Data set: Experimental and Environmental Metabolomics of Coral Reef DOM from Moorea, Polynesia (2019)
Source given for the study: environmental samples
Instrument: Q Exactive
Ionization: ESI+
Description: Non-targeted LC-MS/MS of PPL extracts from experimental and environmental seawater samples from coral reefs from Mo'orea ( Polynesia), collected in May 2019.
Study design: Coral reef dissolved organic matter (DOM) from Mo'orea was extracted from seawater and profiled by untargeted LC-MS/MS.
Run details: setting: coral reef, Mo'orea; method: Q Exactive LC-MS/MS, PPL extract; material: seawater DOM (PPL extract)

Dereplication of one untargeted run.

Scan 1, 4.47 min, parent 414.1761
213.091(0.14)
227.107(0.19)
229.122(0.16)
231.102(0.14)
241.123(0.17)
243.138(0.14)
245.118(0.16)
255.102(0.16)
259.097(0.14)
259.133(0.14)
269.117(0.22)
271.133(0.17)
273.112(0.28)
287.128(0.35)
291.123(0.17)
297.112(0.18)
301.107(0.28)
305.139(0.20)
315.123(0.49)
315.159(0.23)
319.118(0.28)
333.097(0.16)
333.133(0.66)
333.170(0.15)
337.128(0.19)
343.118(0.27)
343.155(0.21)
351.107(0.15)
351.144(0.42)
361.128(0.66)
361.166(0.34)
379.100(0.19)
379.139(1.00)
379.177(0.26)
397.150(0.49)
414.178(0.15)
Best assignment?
Ion C19H28NO9+, likely [M+NH4]+ of C19H24O9; structure open.
Peak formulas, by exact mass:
  213.091 C14H13O2+
  227.107 C15H15O2+
  229.122 C15H17O2+
  231.102 C14H15O3+
  241.123 C16H17O2+
  243.138 C16H19O2+
  245.118 C15H17O3+
  255.102 C16H15O3+
  259.133 C16H19O3+
  269.117 C17H17O3+
  271.133 C17H19O3+
  273.112 C16H17O4+
  287.128 C17H19O4+
  291.123 C16H19O5+
  297.112 C18H17O4+
  301.107 C17H17O5+
  305.139 C17H21O5+
  315.123 C18H19O5+
  319.118 C17H19O6+
  333.097 C17H17O7+
  333.133 C18H21O6+
  337.128 C17H21O7+
  343.118 C19H19O6+
  351.107 C17H19O8+
  351.144 C18H23O7+
  361.128 C19H21O7+
  379.139 C19H23O8+
  397.150 C19H25O9+
  414.178 C19H28NO9+ (precursor)

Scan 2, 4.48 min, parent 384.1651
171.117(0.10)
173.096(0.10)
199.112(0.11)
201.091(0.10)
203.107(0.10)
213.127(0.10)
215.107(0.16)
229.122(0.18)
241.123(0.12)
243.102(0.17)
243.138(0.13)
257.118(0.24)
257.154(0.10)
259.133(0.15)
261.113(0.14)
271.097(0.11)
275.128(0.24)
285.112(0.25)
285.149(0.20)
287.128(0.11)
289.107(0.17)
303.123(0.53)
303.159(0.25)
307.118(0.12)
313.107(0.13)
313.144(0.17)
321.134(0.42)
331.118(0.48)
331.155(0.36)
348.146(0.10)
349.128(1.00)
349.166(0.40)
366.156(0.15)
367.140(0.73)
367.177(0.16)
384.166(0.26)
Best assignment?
Composition C18H26NO8+; not identified further.
Peak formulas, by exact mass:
  171.117 C13H15+
  173.096 C12H13O+
  199.112 C14H15O+
  201.091 C13H13O2+
  203.107 C13H15O2+
  213.127 C15H17O+
  215.107 C14H15O2+
  229.122 C15H17O2+
  241.123 C16H17O2+
  243.102 C15H15O3+
  243.138 C16H19O2+
  257.118 C16H17O3+
  257.154 C17H21O2+
  259.133 C16H19O3+
  261.113 C15H17O4+
  271.097 C16H15O4+
  275.128 C16H19O4+
  285.112 C17H17O4+
  287.128 C17H19O4+
  289.107 C16H17O5+
  303.123 C17H19O5+
  307.118 C16H19O6+
  313.107 C18H17O5+
  321.134 C17H21O6+
  331.118 C18H19O6+
  349.128 C18H21O7+
  366.156 C18H24NO7+
  367.140 C18H23O8+
  384.166 C18H26NO8+ (precursor)

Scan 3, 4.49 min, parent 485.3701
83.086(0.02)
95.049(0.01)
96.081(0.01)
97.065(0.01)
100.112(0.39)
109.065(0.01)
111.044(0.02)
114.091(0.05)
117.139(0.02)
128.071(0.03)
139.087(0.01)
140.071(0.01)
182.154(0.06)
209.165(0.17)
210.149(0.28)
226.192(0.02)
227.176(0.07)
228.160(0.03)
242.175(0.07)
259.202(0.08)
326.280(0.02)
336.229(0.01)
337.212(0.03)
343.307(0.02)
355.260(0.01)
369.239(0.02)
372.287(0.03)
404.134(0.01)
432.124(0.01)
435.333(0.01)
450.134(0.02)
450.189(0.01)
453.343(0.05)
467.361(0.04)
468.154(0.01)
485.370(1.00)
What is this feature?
Ion C25H49N4O5+, likely [M+H]+ of C25H48N4O5; structure open. Likely class: Carboxylic acids and derivatives.
Peak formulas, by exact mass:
  83.086 C6H11+
  100.112 C6H14N+
  111.044 C6H7O2+
  114.091 C6H12NO+
  128.071 C6H10NO2+
  182.154 C11H20NO+
  209.165 C12H21N2O+
  210.149 C12H20NO2+
  226.192 C12H24N3O+
  227.176 C12H23N2O2+
  228.160 C12H22NO3+
  242.175 C13H24NO3+
  259.202 C13H27N2O3+
  343.307 C18H39N4O2+
  369.239 C19H33N2O5+
  372.287 C19H38N3O4+
  453.343 C24H45N4O4+
  467.361 C25H47N4O4+
  485.370 C25H49N4O5+ (precursor)

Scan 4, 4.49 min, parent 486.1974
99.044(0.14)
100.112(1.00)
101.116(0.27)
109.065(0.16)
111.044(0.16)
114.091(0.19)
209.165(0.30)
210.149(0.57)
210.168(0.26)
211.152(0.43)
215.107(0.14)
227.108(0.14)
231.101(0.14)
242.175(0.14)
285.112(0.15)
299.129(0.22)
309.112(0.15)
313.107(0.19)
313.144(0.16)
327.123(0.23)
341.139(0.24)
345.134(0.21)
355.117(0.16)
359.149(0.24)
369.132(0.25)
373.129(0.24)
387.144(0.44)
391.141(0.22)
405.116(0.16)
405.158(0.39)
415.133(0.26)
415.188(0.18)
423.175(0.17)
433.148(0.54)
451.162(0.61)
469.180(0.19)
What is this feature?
Composition C22H32NO11+; not identified further.
Peak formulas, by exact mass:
  99.044 C5H7O2+
  109.065 C7H9O+
  111.044 C6H7O2+
  210.149 C12H20NO2+
  215.107 C14H15O2+
  227.108 C15H15O2+
  231.101 C14H15O3+
  242.175 C13H24NO3+
  309.112 C19H17O4+
  313.144 C19H21O4+
  327.123 C19H19O5+
  341.139 C20H21O5+
  345.134 C19H21O6+
  355.117 C20H19O6+
  359.149 C20H23O6+
  373.129 C20H21O7+
  387.144 C21H23O7+
  423.175 C17H29NO11+•
  451.162 C22H27O10+

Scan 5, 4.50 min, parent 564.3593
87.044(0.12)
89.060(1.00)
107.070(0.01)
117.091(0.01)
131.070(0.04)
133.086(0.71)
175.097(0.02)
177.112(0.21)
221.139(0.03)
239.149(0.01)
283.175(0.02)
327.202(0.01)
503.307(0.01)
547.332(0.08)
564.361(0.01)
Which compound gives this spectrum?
Putatively dodecaethylene glycol (C24H50O13, [M+NH4]+): OCCOCCOCCOCCOCCOCCOCCOCCOCCOCCOCCOCCO.
Peak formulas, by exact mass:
  87.044 C4H7O2+
  89.060 C4H9O2+ from *CCOCCO
  117.091 C6H13O2+
  131.070 C6H11O3+
  133.086 C6H13O3+ from *CCOCCOCCO
  175.097 C8H15O4+
  177.112 C8H17O4+ from *CCOCCOCCOCCO
  221.139 C10H21O5+ from *CCOCCOCCOCCOCCO
  503.307 C22H47O12+ from *OCCOCCOCCOCCOCCOCCOCCOCCOCCOCCOCCO
  547.332 C24H51O13+
  564.361 C24H54NO13+ (precursor)
